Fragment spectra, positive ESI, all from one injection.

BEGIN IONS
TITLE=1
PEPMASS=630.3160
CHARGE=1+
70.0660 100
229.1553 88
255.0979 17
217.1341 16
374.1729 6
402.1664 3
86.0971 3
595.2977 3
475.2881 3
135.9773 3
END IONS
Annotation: Unknown. Retention 11.0 min.

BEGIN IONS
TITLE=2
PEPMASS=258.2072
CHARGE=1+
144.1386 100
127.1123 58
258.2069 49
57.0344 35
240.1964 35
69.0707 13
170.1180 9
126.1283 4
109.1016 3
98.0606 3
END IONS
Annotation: C14H28NO3+; most likely C14H27NO3 as [M+H]+. No structure assigned. Retention 11.0 min.
Peak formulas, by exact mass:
57.0344 = C3H5O+
69.0707 = C5H9+
127.1123 = C8H15O+
144.1386 = C8H18NO+
170.1180 = C9H16NO2+
240.1964 = C14H26NO2+
258.2069 = C14H28NO3+ precursor

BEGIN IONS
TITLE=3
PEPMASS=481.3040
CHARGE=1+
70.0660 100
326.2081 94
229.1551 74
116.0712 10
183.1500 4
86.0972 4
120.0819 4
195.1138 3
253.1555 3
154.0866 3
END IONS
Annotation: C24H41N4O6+; most likely C24H40N4O6 as [M+H]+. No structure assigned. Class: Polypeptides. Retention 11.0 min.
Peak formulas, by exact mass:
70.0660 = C4H8N+
86.0972 = C5H12N+
116.0712 = C5H10NO2+
183.1500 = C10H19N2O+
229.1551 = C11H21N2O3+
326.2081 = C16H28N3O4+

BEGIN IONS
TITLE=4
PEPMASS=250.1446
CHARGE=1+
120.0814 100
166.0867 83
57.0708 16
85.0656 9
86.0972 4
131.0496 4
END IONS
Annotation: Composition C14H20NO3+; not identified further. Class: Carboxylic acids and derivatives. Retention 11.0 min.
Peak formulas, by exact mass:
57.0708 = C4H9+
85.0656 = C5H9O+
86.0972 = C5H12N+
120.0814 = C8H10N+
166.0867 = C9H12NO2+

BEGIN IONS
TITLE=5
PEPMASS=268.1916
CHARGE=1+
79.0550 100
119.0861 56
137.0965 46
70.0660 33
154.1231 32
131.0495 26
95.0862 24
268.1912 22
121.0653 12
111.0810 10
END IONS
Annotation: Composition C15H26NO3+; not identified further. Retention 11.0 min.
Peak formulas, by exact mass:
70.0660 = C4H8N+
79.0550 = C6H7+
95.0862 = C7H11+
111.0810 = C7H11O+
119.0861 = C9H11+
121.0653 = C8H9O+
131.0495 = C9H7O+
137.0965 = C9H13O+
154.1231 = C9H16NO+
268.1912 = C15H26NO3+ precursor

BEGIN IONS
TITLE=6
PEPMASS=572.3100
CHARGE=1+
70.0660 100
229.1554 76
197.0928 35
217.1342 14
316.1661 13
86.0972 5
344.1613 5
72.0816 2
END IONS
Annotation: C29H42N5O7+; most likely C29H41N5O7 as [M+H]+. No structure assigned. Retention 11.1 min.
Peak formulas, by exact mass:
70.0660 = C4H8N+
86.0972 = C5H12N+
197.0928 = C9H13N2O3+
217.1342 = C13H17N2O+
229.1554 = C11H21N2O3+
316.1661 = C17H22N3O3+
344.1613 = C18H22N3O4+

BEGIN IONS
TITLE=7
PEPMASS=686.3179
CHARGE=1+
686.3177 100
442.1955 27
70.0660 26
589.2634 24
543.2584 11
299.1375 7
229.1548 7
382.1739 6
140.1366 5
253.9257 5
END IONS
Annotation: C35H45N5NaO8+; most likely C35H45N5O8 as [M+Na]+. No structure assigned. Class: Carboxylic acids and derivatives. This ion alone may not settle the call. Retention 11.1 min.
Peak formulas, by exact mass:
70.0660 = C4H8N+
229.1548 = C11H21N2O3+
299.1375 = C15H20N2NaO3+
382.1739 = C16H24N5O6+
543.2584 = C29H36N4NaO5+
686.3177 = C35H45N5NaO8+ precursor

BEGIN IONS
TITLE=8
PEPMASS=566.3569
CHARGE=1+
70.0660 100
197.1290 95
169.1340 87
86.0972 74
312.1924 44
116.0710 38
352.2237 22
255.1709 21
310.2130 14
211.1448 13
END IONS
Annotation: C28H48N5O7+; most likely C28H47N5O7 as [M+H]+. No structure assigned. Class: Polypeptides. Retention 11.1 min.
Peak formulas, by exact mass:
70.0660 = C4H8N+
86.0972 = C5H12N+
116.0710 = C5H10NO2+
169.1340 = C9H17N2O+
197.1290 = C10H17N2O2+
211.1448 = C11H19N2O2+
255.1709 = C13H23N2O3+
310.2130 = C16H28N3O3+
312.1924 = C15H26N3O4+
352.2237 = C18H30N3O4+

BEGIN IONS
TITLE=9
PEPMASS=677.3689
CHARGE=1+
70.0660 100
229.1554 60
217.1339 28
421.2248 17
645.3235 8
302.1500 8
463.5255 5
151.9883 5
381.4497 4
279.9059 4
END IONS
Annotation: C36H49N6O7+; most likely C36H48N6O7 as [M+H]+. No structure assigned. Retention 11.1 min.
Peak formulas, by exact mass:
70.0660 = C4H8N+
217.1339 = C13H17N2O+
229.1554 = C11H21N2O3+

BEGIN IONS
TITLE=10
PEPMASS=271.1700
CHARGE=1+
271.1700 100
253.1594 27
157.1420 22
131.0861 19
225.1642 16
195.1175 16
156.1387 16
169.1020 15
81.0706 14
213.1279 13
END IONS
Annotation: Composition C18H23O2+; not identified further. Retention 11.2 min.
Peak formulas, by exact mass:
81.0706 = C6H9+
131.0861 = C10H11+
169.1020 = C13H13+
195.1175 = C15H15+
213.1279 = C15H17O+
225.1642 = C17H21+
253.1594 = C18H21O+
271.1700 = C18H23O2+ precursor

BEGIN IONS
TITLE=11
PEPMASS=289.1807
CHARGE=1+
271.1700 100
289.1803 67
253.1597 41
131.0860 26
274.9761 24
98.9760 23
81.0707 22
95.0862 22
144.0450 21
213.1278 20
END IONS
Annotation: Composition C18H25O3+; not identified further. Retention 11.2 min.
Peak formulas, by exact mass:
81.0707 = C6H9+
95.0862 = C7H11+
131.0860 = C10H11+
213.1278 = C15H17O+
253.1597 = C18H21O+
271.1700 = C18H23O2+
289.1803 = C18H25O3+ precursor

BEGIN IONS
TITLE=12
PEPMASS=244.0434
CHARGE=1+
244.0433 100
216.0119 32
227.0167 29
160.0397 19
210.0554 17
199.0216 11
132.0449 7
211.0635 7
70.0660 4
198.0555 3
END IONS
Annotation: C13H10NO2S+; most likely C13H9NO2S as [M+H]+. No structure assigned. Retention 11.2 min.
Ranked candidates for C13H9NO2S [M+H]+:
3-ethylbenzo[f][1,2]benzothiazole-4,9-dione, CCc1nsc2c1C(=O)c1ccccc1C2=O 18%
N=C1CCSC2=C1C(=O)c1ccccc1C2=O (in silico) 5%
none of these 77%
Peak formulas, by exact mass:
132.0449 = C8H6NO+
160.0397 = C9H6NO2+
198.0555 = C12H8NO2+
199.0216 = C12H7OS+
210.0554 = C13H8NO2+
211.0635 = C13H9NO2+•
216.0119 = C11H6NO2S+
227.0167 = C13H7O2S+
244.0433 = C13H10NO2S+ precursor

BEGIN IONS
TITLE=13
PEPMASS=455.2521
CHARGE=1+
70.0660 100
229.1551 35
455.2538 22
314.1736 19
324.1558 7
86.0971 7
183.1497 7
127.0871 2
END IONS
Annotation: C21H35N4O7+; most likely C21H34N4O7 as [M+H]+. No structure assigned. Retention 11.2 min.
Peak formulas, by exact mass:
70.0660 = C4H8N+
86.0971 = C5H12N+
183.1497 = C10H19N2O+
229.1551 = C11H21N2O3+
314.1736 = C16H26O6+•
324.1558 = C15H22N3O5+
455.2538 = C21H35N4O7+ precursor

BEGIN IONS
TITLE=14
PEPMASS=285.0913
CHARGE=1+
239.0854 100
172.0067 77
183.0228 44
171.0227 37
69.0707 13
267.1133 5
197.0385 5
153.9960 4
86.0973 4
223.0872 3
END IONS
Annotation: C12H17N2O4S+; most likely C12H16N2O4S as [M+H]+. No structure assigned. Class: Carboxylic acids and derivatives. Retention 11.2 min.
Peak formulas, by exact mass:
69.0707 = C5H9+
153.9960 = C6H4NO2S+
171.0227 = C6H7N2O2S+
172.0067 = C6H6NO3S+
183.0228 = C7H7N2O2S+
197.0385 = C8H9N2O2S+
239.0854 = C11H15N2O2S+

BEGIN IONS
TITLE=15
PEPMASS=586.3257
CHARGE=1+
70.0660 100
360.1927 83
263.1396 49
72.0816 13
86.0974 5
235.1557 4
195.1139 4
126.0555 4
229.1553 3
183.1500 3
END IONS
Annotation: C30H44N5O7+; most likely C30H43N5O7 as [M+H]+. No structure assigned. Class: Polypeptides. Retention 11.2 min.
Peak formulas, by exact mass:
70.0660 = C4H8N+
72.0816 = C4H10N+
86.0974 = C5H12N+
195.1139 = C10H15N2O2+
263.1396 = C14H19N2O3+
360.1927 = C19H26N3O4+

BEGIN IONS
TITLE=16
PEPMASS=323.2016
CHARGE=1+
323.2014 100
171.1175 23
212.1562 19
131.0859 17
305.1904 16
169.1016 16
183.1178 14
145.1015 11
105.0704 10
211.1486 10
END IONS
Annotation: Formula only (level 4): C22H26O2, [M+H]+. Retention 11.3 min.
Peak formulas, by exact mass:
105.0704 = C8H9+
131.0859 = C10H11+
145.1015 = C11H13+
169.1016 = C13H13+
171.1175 = C13H15+
183.1178 = C14H15+
211.1486 = C16H19+
212.1562 = C16H20+•
305.1904 = C22H25O+
323.2014 = C22H27O2+ precursor

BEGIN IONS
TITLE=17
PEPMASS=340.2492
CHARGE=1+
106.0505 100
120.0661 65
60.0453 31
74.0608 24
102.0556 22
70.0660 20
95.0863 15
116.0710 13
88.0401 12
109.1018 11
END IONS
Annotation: Composition C19H34NO4+; not identified further. Class: Carboxylic acids and derivatives. Retention 11.3 min.
Peak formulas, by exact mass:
60.0453 = C2H6NO+
70.0660 = C4H8N+
74.0608 = C3H8NO+
88.0401 = C3H6NO2+
95.0863 = C7H11+
102.0556 = C4H8NO2+
106.0505 = C3H8NO3+
109.1018 = C8H13+
116.0710 = C5H10NO2+
120.0661 = C4H10NO3+

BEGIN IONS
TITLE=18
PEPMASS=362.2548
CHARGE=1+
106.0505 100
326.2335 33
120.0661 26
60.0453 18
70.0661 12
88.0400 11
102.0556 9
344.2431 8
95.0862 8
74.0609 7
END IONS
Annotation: Level 3: related to the [M+H]+ ion of 3-hydroxyhexadecanoyl serine, CCCCCCCCCCCCCC(O)CC(=O)NC(CO)C(=O)O, with +O -CH2 (+1.9793 Da). So [M+H]+ of C18H35NO6. The link is tentative. Retention 11.3 min.
Peak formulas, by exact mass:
60.0453 = C2H6NO+
88.0400 = C3H6NO2+
95.0862 = C7H11+
106.0505 = C3H8NO3+
326.2335 = C18H32NO4+

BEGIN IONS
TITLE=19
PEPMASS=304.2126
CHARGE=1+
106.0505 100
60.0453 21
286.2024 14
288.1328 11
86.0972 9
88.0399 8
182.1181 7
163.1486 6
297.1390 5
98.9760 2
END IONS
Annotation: C15H30NO5+; most likely C15H29NO5 as [M+H]+. No structure assigned. Retention 11.3 min.
Peak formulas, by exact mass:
60.0453 = C2H6NO+
86.0972 = C5H12N+
88.0399 = C3H6NO2+
106.0505 = C3H8NO3+
163.1486 = C12H19+
286.2024 = C15H28NO4+

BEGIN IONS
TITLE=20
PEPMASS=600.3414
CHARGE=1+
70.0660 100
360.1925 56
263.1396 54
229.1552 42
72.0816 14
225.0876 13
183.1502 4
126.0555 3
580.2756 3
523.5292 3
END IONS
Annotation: Unknown. Retention 11.3 min.

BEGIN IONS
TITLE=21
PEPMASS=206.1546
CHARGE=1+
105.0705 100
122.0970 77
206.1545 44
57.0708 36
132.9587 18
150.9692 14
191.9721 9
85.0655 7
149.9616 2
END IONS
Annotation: C13H20NO+; most likely C13H19NO as [M+H]+. No structure assigned. Class: Fatty Acyls. Retention 11.3 min.
Ranked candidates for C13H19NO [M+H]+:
N-(2-phenylethyl)pentanamide, CCCCC(=O)NCCc1ccccc1 19%
3-methyl-n-(2-phenylethyl)butanamide, CC(C)CC(=O)NCCc1ccccc1 19%
2-Methylbutyric acid 2-phenylethylamide, CCC(C)C(=O)NCCc1ccccc1 3%
none of these 59%
Peak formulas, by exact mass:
57.0708 = C4H9+
85.0655 = C5H9O+
105.0705 = C8H9+
122.0970 = C8H12N+
206.1545 = C13H20NO+ precursor

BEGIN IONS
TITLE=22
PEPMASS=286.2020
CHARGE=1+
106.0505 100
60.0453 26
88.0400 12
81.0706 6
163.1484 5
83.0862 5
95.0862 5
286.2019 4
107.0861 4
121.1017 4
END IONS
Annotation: Composition C15H28NO4+; not identified further. Class: Carboxylic acids and derivatives. Retention 11.4 min.
Peak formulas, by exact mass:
60.0453 = C2H6NO+
81.0706 = C6H9+
83.0862 = C6H11+
88.0400 = C3H6NO2+
95.0862 = C7H11+
106.0505 = C3H8NO3+
163.1484 = C12H19+
286.2019 = C15H28NO4+ precursor

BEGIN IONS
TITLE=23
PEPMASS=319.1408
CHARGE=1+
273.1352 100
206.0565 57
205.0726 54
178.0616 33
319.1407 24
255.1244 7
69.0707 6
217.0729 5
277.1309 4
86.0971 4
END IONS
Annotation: C15H19N4O4+; most likely C15H18N4O4 as [M+H]+. No structure assigned. Class: Carboxylic acids and derivatives. Retention 11.4 min.
Ranked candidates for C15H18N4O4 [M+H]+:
CCC(C)C(NC(=O)c1ccc2nc(C)[nH]c(=O)c2n1)C(=O)O (in silico) 15%
none of these 85%
Peak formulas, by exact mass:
69.0707 = C5H9+
178.0616 = C8H8N3O2+
205.0726 = C9H9N4O2+
206.0565 = C9H8N3O3+
217.0729 = C10H9N4O2+
255.1244 = C14H15N4O+
273.1352 = C14H17N4O2+
277.1309 = C13H17N4O3+
319.1407 = C15H19N4O4+ precursor

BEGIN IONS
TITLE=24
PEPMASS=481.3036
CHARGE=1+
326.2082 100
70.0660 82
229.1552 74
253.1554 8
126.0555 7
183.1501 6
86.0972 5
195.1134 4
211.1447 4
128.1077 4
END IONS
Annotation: C24H41N4O6+; most likely C24H40N4O6 as [M+H]+. No structure assigned. Class: Polypeptides. Retention 11.4 min.
Peak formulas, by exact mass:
70.0660 = C4H8N+
86.0972 = C5H12N+
126.0555 = C6H8NO2+
128.1077 = C7H14NO+
183.1501 = C10H19N2O+
195.1134 = C10H15N2O2+
211.1447 = C11H19N2O2+
229.1552 = C11H21N2O3+
253.1554 = C13H21N2O3+
326.2082 = C16H28N3O4+

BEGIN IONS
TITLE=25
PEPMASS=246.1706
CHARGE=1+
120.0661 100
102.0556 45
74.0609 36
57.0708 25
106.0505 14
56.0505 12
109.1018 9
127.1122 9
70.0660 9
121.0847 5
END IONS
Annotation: Composition C12H24NO4+; not identified further. Class: Carboxylic acids and derivatives. Retention 11.4 min.
Peak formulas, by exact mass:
56.0505 = C3H6N+
57.0708 = C4H9+
70.0660 = C4H8N+
74.0609 = C3H8NO+
102.0556 = C4H8NO2+
106.0505 = C3H8NO3+
109.1018 = C8H13+
120.0661 = C4H10NO3+
127.1122 = C8H15O+

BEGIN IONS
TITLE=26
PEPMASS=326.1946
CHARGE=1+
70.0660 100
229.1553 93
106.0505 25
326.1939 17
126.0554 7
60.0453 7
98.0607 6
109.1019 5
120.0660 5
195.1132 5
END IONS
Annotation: C15H29NNaO5+; most likely C15H29NO5 as [M+Na]+. No structure assigned. This ion alone may not settle the call. Retention 11.4 min.
Peak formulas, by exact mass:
60.0453 = C2H6NO+
70.0660 = C4H8N+
98.0607 = C5H8NO+
106.0505 = C3H8NO3+
109.1019 = C8H13+
120.0660 = C4H10NO3+
126.0554 = C6H8NO2+
326.1939 = C15H29NNaO5+ precursor

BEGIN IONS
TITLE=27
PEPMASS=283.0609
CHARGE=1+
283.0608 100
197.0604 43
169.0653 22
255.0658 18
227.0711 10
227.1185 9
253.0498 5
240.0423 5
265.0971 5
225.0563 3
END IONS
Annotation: Composition C16H11O5+; not identified further. Retention 11.4 min.
Peak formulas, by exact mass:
169.0653 = C12H9O+
197.0604 = C13H9O2+
225.0563 = C14H9O3+
227.0711 = C14H11O3+
240.0423 = C14H8O4+•
253.0498 = C15H9O4+
255.0658 = C15H11O4+
283.0608 = C16H11O5+ precursor

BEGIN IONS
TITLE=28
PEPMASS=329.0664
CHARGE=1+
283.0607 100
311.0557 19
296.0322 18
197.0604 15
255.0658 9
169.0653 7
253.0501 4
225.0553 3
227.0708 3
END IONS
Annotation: C17H13O7+; most likely C17H12O7 as [M+H]+. No structure assigned. Retention 11.4 min.
Peak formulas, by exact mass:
169.0653 = C12H9O+
197.0604 = C13H9O2+
253.0501 = C15H9O4+
255.0658 = C15H11O4+
283.0607 = C16H11O5+
311.0557 = C17H11O6+

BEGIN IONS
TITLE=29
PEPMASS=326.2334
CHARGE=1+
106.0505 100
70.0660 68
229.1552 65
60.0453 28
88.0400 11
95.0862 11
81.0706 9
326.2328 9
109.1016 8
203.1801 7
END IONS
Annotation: Composition C18H32NO4+; not identified further. Class: Carboxylic acids and derivatives. Retention 11.4 min.
Peak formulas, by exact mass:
60.0453 = C2H6NO+
70.0660 = C4H8N+
81.0706 = C6H9+
88.0400 = C3H6NO2+
95.0862 = C7H11+
106.0505 = C3H8NO3+
109.1016 = C8H13+
203.1801 = C15H23+
326.2328 = C18H32NO4+ precursor

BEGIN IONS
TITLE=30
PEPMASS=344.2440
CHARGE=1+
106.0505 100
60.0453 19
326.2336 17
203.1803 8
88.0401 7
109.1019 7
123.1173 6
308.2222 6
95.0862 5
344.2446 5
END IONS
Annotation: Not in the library, but it fragments like 3-hydroxyundecanoyl serine (CCCCCCCCC(O)CC(=O)NC(CO)C(=O)O) offset by +54.0470 = +C4H6. So [M+H]+ of C18H33NO5. The link is tentative. Retention 11.4 min.
Peak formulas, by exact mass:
60.0453 = C2H6NO+
88.0401 = C3H6NO2+
95.0862 = C7H11+
106.0505 = C3H8NO3+
109.1019 = C8H13+
123.1173 = C9H15+
203.1803 = C15H23+
326.2336 = C18H32NO4+
344.2446 = C18H34NO5+ precursor

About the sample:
Species: Bacillus amyloliquefaciens
Mass spectrometer: Q Exactive
Preparation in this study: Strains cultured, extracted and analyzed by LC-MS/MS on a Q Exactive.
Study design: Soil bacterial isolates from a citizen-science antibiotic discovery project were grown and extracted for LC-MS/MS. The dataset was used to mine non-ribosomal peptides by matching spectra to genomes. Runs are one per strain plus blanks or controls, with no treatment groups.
Sample metadata: strain: GZYCT-4
Project: Tiny Earth JGI strains Batch 1
Repository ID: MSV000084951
